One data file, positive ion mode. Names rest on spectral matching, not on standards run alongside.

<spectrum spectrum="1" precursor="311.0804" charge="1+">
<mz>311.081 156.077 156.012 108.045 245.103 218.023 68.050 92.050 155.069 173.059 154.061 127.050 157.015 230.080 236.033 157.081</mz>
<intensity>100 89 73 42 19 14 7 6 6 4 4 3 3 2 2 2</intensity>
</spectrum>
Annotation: [M+H]+ of Sulfadimethoxine (C12H14N4O4S); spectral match. COc1cc(NS(=O)(=O)c2ccc(N)cc2)nc(OC)n1 Could also be Sulfadoxine (COc1ncnc(NS(=O)(=O)c2ccc(N)cc2)c1OC). Compound class: Benzenoids > Benzene and substituted derivatives. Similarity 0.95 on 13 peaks. Retention time: 218 s.
Annotated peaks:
- 311.081: C12H15N4O4S+ (precursor)
- 245.103: C12H13N4O2+
- 218.023: C6H8N3O4S+
- 156.077: C6H10N3O2+
- 156.012: C6H6NO2S+
- 154.061: C6H8N3O2+
- 127.050: C5H7N2O2+
- 108.045: C6H6NO+
- 92.050: C6H6N+

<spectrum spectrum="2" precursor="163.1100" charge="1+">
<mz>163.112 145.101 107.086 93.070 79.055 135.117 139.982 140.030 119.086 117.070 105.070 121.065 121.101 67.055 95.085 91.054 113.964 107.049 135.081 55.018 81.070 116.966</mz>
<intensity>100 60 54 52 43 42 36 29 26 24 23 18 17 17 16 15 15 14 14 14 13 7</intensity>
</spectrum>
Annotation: The ion is C11H15O+. Confidence 0.92. Retention time: 234 s.
Annotated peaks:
- 163.112: C11H15O+ (precursor)
- 145.101: C11H13+
- 135.117: C10H15+
- 135.081: C9H11O+
- 121.101: C9H13+
- 121.065: C8H9O+
- 119.086: C9H11+
- 117.070: C9H9+
- 107.086: C8H11+
- 107.049: C7H7O+
- 105.070: C8H9+
- 95.085: C7H11+
- 93.070: C7H9+
- 91.054: C7H7+
- 81.070: C6H9+
- 79.055: C6H7+
- 67.055: C5H7+
- 55.018: C3H3O+

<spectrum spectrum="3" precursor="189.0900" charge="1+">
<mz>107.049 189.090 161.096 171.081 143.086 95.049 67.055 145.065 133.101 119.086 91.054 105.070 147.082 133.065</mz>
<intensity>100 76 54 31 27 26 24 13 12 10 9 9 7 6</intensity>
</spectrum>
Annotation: The ion is C12H13O2+. Confidence 1.00. Retention time: 242 s.
Annotated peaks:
- 189.090: C12H13O2+ (precursor)
- 171.081: C12H11O+
- 161.096: C11H13O+
- 147.082: C10H11O+
- 145.065: C10H9O+
- 143.086: C11H11+
- 133.101: C10H13+
- 133.065: C9H9O+
- 119.086: C9H11+
- 107.049: C7H7O+
- 105.070: C8H9+
- 95.049: C6H7O+
- 91.054: C7H7+
- 67.055: C5H7+

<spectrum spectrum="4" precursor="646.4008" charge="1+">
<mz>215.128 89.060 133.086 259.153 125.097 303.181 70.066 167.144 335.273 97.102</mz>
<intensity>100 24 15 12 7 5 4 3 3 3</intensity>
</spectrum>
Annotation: C29H60NO14+; most likely C29H56O14 as [M+NH4]+. No structure assigned. Confidence 0.97. Retention time: 248 s.
Ranked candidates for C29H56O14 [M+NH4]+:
- O=C(O)CCCCCCCC(=O)OCCOCCOCCOCCOCCOCCOCCOCCOCCOCCO (in silico) (16%)
- not listed (84%)
Annotated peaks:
- 303.181: C15H27O6+
- 259.153: C13H23O5+
- 215.128: C11H19O4+
- 133.086: C6H13O3+
- 125.097: C8H13O+
- 89.060: C4H9O2+

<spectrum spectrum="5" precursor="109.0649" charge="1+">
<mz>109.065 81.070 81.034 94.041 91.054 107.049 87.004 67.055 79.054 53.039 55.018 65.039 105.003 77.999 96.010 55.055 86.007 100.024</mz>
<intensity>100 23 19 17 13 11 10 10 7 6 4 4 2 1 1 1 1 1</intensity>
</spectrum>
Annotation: The ion is C7H9O+. Confidence 1.00. Retention time: 227 s.
Annotated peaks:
- 109.065: C7H9O+ (precursor)
- 94.041: C6H6O+•
- 91.054: C7H7+
- 81.070: C6H9+
- 81.034: C5H5O+
- 79.054: C6H7+
- 67.055: C5H7+
- 65.039: C5H5+
- 55.018: C3H3O+
- 53.039: C4H5+

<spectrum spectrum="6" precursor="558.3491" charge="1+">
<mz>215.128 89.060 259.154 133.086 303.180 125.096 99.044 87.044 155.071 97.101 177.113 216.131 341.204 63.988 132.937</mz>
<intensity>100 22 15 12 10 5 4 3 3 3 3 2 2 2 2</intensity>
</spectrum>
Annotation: C25H52NO12+; most likely C25H48O12 as [M+NH4]+. No structure assigned. Confidence 0.98. Retention time: 243 s.
Ranked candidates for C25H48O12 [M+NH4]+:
- O=C(O)CCCCCCCC(=O)OCCOCCOCCOCCOCCOCCOCCOCCO (in silico) (13%)
- O=C(CCCCCCCC(=O)OCCOCCOCCOCCO)OCCOCCOCCOCCO (in silico) (9%)
- not listed (78%)
Annotated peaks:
- 303.180: C15H27O6+
- 259.154: C13H23O5+
- 215.128: C11H19O4+
- 133.086: C6H13O3+
- 125.096: C8H13O+
- 99.044: C5H7O2+
- 89.060: C4H9O2+

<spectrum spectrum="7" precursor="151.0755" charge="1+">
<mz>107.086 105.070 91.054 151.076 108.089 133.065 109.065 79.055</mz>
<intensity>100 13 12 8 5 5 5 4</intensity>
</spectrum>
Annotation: C9H11O2+; most likely C9H10O2 as [M+H]+. No structure assigned. Class: Benzene and substituted derivatives. Confidence 0.99. Retention time: 249 s.
Ranked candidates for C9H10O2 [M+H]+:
- 3,4-Dimethylbenzoic acid, Cc1ccc(C(=O)O)cc1C (23%)
- Hydrocinnamic acid, O=C(O)CCc1ccccc1 (9%)
- 3,5-dimethylbenzoic acid, Cc1cc(C)cc(C(=O)O)c1 (8%)
- 2,3-dimethylbenzoic acid, Cc1cccc(C(=O)O)c1C (7%)
- 2,4-dimethylbenzoic acid, Cc1ccc(C(=O)O)c(C)c1 (5%)
- not listed (48%)
Annotated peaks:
- 151.076: C9H11O2+ (precursor)
- 133.065: C9H9O+
- 109.065: C7H9O+
- 107.086: C8H11+
- 105.070: C8H9+
- 91.054: C7H7+
- 79.055: C6H7+

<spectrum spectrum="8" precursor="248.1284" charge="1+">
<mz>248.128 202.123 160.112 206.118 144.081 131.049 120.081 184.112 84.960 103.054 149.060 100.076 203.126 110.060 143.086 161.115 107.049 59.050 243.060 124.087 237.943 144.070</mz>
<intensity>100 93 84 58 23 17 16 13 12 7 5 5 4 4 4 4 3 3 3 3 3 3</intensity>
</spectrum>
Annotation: C14H18NO3+; most likely C14H17NO3 as [M+H]+. No structure assigned. Class: Carboxylic acids and derivatives. Confidence 0.98. Retention time: 240 s.
Ranked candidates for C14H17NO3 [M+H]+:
- 2-(4-oxopent-2-en-2-ylamino)-3-phenylpropanoic acid, CC(=O)C=C(C)NC(Cc1ccccc1)C(=O)O (44%)
- not listed (56%)
Annotated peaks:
- 248.128: C14H18NO3+ (precursor)
- 206.118: C12H16NO2+
- 202.123: C13H16NO+
- 184.112: C13H14N+
- 160.112: C11H14N+
- 149.060: C9H9O2+
- 144.081: C10H10N+
- 143.086: C11H11+
- 131.049: C9H7O+
- 120.081: C8H10N+
- 110.060: C6H8NO+
- 103.054: C8H7+
- 100.076: C5H10NO+

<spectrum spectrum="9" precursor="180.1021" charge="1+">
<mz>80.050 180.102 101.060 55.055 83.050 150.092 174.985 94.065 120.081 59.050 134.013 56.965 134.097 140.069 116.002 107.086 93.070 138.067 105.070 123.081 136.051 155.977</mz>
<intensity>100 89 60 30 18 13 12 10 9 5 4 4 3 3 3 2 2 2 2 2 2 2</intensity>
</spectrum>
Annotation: The ion is C10H14NO2+. Confidence 1.00. Retention time: 219 s.
Ranked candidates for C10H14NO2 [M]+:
- carboxybutylpyridinium, O=C(O)CCCC[n+]1ccccc1 (29%)
- not listed (71%)
Annotated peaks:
- 180.102: C10H14NO2+ (precursor)
- 150.092: C9H12NO+
- 120.081: C8H10N+
- 101.060: C5H9O2+
- 94.065: C6H8N+
- 83.050: C5H7O+
- 80.050: C5H6N+
- 59.050: C3H7O+
- 55.055: C4H7+

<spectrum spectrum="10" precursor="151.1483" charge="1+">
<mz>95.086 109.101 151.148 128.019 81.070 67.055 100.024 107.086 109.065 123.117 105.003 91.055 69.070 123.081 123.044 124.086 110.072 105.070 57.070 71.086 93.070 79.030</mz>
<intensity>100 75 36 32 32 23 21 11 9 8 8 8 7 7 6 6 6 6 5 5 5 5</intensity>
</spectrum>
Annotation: The ion is C11H19+. Confidence 1.00. Retention time: 246 s.
Annotated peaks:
- 151.148: C11H19+ (precursor)
- 123.117: C9H15+
- 109.101: C8H13+
- 107.086: C8H11+
- 95.086: C7H11+
- 93.070: C7H9+
- 81.070: C6H9+
- 71.086: C5H11+
- 69.070: C5H9+
- 67.055: C5H7+
- 57.070: C4H9+

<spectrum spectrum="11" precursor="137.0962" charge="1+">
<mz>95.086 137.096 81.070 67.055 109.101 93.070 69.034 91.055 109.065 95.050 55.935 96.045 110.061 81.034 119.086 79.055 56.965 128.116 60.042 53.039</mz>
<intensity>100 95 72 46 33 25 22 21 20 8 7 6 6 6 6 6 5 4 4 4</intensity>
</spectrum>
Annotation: The ion is C9H13O+. Confidence 1.00. Retention time: 237 s.
Annotated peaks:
- 137.096: C9H13O+ (precursor)
- 119.086: C9H11+
- 109.101: C8H13+
- 109.065: C7H9O+
- 95.086: C7H11+
- 95.050: C6H7O+
- 93.070: C7H9+
- 91.055: C7H7+
- 81.070: C6H9+
- 81.034: C5H5O+
- 79.055: C6H7+
- 69.034: C4H5O+
- 67.055: C5H7+

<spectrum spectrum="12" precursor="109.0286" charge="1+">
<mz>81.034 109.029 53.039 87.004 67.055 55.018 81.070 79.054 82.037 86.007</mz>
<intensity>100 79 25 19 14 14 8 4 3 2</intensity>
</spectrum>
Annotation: The ion is C6H5O2+. Confidence 1.00. Retention time: 238 s.
Ranked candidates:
- 1,4-benzoquinone, O=C1C=CC(=O)C=C1 as [M+H]+ (27%)
- 5-Hydroxymethyl-2-furancarboxaldehyde, O=Cc1ccc(CO)o1 as [M+H-H2O]+ (10%)
- 1,2-Benzoquinone, O=C1C=CC=CC1=O as [M+H]+ (6%)
- not listed (57%)
Annotated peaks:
- 109.029: C6H5O2+ (precursor)
- 81.034: C5H5O+
- 55.018: C3H3O+
- 53.039: C4H5+

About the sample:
Organism or sample type: Homo sapiens
Instrument: Q Exactive
Preparation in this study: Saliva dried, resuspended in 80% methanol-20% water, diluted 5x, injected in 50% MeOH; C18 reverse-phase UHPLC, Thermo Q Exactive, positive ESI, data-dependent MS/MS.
Sample metadata: extract: 80% methanol; time: waking; material: saliva
Data set: SEED - Saliva Dataset
